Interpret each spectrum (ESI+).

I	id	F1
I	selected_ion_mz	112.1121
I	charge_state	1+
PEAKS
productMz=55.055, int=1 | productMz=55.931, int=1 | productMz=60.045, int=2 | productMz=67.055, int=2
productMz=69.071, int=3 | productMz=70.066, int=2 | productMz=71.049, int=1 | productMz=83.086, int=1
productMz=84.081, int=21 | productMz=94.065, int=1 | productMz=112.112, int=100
Composition C7H14N+; not identified further. Possibly formed in the source. Observed at 58 s. CE 30.
Assigned peaks: m/z 55.055 C4H7+ | m/z 67.055 C5H7+ | m/z 69.071 C5H9+ | m/z 70.066 C4H8N+ | m/z 83.086 C6H11+ | m/z 84.081 C5H10N+ | m/z 112.112 C7H14N+ precursor

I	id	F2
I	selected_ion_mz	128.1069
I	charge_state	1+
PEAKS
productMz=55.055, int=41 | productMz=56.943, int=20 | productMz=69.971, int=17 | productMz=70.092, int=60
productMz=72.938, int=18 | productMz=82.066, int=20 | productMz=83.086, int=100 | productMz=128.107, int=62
Composition C7H14NO+; not identified further. Observed at 25 s. CE 30.
Assigned peaks: m/z 55.055 C4H7+ | m/z 82.066 C5H8N+ | m/z 83.086 C6H11+ | m/z 128.107 C7H14NO+ precursor
Chance of each structure for C7H13NO [M+H]+: 36% N-Cyclohexylformamide, O=CNC1CCCCC1 | 5% 2-hydroxy-4-methylhexanenitrile, CCC(C)CC(O)C#N | 3% 2-hydroxy-2-methylhexanenitrile, CCCCC(C)(O)C#N | 3% Cyclohexanecarboxamide, NC(=O)C1CCCCC1 | 53% none of these

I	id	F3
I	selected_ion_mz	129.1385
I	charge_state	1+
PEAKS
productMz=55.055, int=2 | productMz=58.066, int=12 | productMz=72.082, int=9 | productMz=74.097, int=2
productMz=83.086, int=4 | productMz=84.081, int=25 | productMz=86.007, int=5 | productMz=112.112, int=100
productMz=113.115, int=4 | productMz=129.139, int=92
Composition C7H17N2+; not identified further. Likely class: Organonitrogen compounds. Possibly formed in the source. Observed at 58 s. CE 30.
Assigned peaks: m/z 58.066 C3H8N+ | m/z 72.082 C4H10N+ | m/z 84.081 C5H10N+ | m/z 112.112 C7H14N+ | m/z 129.139 C7H17N2+ precursor

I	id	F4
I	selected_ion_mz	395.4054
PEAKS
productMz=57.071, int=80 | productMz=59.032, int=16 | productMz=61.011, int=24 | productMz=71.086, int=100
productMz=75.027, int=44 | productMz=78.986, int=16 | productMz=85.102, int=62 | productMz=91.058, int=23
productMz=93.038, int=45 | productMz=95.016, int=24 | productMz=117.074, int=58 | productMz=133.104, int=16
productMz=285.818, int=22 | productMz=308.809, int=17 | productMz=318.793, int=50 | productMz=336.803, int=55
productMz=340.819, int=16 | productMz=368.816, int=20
Not annotated. Observed at 38 s. CE 30.

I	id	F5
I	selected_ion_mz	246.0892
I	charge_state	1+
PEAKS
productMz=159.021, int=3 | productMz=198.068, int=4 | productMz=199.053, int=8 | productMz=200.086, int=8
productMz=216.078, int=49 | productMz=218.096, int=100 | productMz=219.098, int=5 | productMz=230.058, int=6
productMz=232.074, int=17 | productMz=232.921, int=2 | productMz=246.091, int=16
No annotation. Observed at 59 s. CE 30.

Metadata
Organism: Homo sapiens
Mass spectrometer: Agilent 6545 QTOF
Strain: MDA-MB-231
Genotype: control (empty vector)
Extract: 80% methanol
Material: breast cancer cells
This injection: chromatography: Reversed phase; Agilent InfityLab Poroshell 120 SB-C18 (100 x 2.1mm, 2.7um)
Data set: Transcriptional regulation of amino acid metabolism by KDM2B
